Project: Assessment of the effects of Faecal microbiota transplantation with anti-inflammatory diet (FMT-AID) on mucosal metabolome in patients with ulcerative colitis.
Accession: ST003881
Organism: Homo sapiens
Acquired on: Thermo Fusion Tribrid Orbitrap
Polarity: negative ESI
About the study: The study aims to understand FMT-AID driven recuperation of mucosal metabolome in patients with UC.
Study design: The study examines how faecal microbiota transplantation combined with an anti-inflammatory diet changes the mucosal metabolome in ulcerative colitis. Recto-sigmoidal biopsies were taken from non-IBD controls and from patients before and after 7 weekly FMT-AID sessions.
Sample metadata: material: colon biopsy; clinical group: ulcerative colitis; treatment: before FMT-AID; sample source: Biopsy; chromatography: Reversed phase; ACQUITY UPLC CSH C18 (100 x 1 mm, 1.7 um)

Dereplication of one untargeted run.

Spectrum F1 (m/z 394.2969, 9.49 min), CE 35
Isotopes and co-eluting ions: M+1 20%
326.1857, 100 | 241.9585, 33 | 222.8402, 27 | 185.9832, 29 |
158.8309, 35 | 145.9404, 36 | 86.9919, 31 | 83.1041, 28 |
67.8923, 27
Not annotated.

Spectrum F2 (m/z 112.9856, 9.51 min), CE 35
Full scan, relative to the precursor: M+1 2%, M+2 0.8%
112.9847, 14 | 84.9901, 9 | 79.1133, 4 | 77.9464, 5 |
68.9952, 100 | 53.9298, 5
Composition C2F3O2-; not identified further.

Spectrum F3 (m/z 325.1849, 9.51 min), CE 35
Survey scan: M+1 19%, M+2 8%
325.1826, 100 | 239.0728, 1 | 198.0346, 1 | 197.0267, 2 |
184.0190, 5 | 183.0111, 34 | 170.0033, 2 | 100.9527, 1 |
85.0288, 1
Composition C18H29O3S-; not identified further. Class: Benzene and substituted derivatives.

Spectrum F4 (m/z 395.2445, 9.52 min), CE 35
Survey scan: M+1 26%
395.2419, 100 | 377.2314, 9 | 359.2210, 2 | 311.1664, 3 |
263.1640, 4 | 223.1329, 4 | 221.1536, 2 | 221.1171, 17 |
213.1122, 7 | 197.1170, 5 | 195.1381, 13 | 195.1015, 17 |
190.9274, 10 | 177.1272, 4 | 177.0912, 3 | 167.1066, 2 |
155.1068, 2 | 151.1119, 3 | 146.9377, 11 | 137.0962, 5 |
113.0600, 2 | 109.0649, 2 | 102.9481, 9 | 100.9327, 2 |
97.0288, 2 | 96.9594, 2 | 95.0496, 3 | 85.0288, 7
Ion C22H35O6-, likely [M-H]- of C22H36O6; structure open.
Chance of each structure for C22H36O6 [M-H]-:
13% CCC=CCC(O)C=CC1OC(C(O)CC=CCCCCCC(=O)O)CC1O (in silico)
87% not listed

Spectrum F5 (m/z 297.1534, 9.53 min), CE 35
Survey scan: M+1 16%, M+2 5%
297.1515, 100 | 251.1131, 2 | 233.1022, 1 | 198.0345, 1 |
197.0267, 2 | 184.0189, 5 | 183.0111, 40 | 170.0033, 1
Composition C16H25O3S-; not identified further. Class: Benzene and substituted derivatives.

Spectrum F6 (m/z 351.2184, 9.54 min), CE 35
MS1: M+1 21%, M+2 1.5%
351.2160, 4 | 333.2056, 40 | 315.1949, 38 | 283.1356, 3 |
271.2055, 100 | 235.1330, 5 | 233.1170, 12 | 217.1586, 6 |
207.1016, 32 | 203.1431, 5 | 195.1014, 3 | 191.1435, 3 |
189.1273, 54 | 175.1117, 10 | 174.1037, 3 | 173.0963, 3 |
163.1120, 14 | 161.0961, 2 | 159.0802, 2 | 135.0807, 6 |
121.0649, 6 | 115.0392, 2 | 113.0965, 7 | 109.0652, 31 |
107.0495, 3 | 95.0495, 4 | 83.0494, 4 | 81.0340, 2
Putatively Prostaglandin E2 (C20H32O5, [M-H]-): CCCCCC(O)C=CC1C(O)CC(=O)C1CC=CCCCC(=O)O Could also be prostaglandin h2 (CCCCCC(O)C=CC1C2CC(OO2)C1CC=CCCCC(=O)O). Belongs to Fatty Acyls.

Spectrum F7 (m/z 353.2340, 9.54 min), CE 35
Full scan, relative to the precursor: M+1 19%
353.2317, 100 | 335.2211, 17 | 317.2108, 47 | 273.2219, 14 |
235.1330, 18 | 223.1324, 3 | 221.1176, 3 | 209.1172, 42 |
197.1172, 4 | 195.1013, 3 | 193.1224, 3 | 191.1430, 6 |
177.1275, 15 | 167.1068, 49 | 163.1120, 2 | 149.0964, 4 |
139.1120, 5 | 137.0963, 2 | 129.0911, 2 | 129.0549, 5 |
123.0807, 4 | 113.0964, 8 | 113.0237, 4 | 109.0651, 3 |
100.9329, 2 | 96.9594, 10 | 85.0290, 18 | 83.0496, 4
Composition C20H33O5-; not identified further. Class: Fatty Acyls.

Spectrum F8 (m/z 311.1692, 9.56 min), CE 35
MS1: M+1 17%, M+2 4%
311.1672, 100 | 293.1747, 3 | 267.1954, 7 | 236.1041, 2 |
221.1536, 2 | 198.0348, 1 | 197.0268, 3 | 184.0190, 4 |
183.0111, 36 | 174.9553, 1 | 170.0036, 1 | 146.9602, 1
Composition C17H27O3S-; not identified further. Class: Benzene and substituted derivatives.

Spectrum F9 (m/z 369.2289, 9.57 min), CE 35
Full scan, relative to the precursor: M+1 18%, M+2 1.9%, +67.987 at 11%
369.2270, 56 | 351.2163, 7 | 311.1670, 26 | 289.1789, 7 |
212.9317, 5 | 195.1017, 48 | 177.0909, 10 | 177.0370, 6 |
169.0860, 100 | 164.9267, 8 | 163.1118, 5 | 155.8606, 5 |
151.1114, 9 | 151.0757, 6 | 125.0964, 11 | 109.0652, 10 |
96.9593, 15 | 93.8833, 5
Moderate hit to TXB2, CCCCCC(O)C=CC1OC(O)CC(O)C1CC=CCCCC(=O)O; C20H34O6 as [M-H]-. The formula is firmer than the structure. (Fatty Acyls)

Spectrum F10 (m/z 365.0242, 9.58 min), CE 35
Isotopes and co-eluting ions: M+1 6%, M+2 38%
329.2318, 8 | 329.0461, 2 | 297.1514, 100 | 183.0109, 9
Unassigned.

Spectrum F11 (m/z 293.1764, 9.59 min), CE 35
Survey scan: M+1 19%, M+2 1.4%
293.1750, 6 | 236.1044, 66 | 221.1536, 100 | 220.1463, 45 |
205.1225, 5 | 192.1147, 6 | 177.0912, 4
No confident match or formula.

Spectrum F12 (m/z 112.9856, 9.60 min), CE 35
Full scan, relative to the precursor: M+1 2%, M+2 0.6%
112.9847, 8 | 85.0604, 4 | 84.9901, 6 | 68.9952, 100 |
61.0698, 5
Composition C2F3O2-; not identified further.

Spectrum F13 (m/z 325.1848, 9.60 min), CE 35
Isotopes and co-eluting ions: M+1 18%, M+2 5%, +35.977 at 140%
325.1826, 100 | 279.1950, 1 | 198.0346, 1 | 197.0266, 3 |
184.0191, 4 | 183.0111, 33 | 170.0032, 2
Composition C18H29O3S-; not identified further. Class: Benzene and substituted derivatives.

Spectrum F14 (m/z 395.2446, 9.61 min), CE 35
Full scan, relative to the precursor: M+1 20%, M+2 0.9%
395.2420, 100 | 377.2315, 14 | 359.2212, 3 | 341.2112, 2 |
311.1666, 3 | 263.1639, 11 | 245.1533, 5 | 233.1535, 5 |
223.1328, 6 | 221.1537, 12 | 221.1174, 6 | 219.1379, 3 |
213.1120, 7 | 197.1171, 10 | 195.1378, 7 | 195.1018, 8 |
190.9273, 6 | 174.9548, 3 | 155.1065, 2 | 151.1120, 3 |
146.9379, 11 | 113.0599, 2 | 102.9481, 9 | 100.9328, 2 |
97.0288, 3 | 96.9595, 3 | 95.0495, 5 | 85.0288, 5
Composition C22H35O6-; not identified further.

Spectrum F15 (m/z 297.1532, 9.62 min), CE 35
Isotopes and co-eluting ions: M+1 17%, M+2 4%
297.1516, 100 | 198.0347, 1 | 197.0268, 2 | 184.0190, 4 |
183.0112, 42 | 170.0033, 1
Composition C16H25O3S-; not identified further. Class: Benzene and substituted derivatives.

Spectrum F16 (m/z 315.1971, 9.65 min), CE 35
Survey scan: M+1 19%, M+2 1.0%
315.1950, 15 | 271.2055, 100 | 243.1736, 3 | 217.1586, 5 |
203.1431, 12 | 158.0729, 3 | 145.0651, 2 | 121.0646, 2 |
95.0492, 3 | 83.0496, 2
Composition C20H27O3-; not identified further. Class: Fatty Acyls.

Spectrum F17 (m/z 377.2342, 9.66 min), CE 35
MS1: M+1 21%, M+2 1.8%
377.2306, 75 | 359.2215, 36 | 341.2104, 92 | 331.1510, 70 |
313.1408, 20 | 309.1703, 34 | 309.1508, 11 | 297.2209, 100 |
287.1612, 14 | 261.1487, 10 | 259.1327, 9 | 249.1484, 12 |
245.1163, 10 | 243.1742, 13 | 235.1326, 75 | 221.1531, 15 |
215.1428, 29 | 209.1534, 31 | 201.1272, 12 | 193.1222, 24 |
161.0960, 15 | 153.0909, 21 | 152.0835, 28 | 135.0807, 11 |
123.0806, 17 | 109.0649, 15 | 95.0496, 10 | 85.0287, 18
Composition C22H33O5-; not identified further. Class: Fatty Acyls.

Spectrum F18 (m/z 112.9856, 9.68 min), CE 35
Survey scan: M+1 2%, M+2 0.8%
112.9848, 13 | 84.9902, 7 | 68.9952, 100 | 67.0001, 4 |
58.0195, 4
Composition C2F3O2-; not identified further. Class: Carboxylic acids and derivatives.

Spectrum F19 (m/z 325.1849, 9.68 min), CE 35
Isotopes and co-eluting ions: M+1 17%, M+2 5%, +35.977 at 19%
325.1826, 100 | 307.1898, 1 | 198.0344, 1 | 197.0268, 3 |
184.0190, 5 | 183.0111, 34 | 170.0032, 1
Composition C18H29O3S-; not identified further. Class: Benzene and substituted derivatives.

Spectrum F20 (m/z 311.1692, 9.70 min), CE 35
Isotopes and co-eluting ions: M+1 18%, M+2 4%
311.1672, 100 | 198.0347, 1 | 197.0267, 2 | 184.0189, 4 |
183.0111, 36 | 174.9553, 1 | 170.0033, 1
Composition C17H27O3S-; not identified further. Class: Benzene and substituted derivatives.

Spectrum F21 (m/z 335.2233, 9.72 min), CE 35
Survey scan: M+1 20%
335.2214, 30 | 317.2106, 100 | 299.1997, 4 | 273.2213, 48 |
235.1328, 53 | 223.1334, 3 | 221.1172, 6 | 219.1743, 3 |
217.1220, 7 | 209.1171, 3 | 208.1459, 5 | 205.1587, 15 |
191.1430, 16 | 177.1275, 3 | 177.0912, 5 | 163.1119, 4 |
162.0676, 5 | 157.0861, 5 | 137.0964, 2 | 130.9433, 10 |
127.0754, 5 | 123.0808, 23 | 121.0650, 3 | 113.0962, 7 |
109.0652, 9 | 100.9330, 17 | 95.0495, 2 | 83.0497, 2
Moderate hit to PGB1, C1(CCCCCCC(=O)O)=C(C=CC(O)CCCCC)CCC1=O; C20H32O4 as [M-H]-. The formula is firmer than the structure. Compound class: Lipids and lipid-like molecules > Fatty Acyls.

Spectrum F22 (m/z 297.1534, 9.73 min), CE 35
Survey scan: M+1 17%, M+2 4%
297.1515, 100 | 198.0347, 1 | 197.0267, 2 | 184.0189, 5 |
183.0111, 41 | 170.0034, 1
Composition C16H25O3S-; not identified further. Class: Benzene and substituted derivatives.
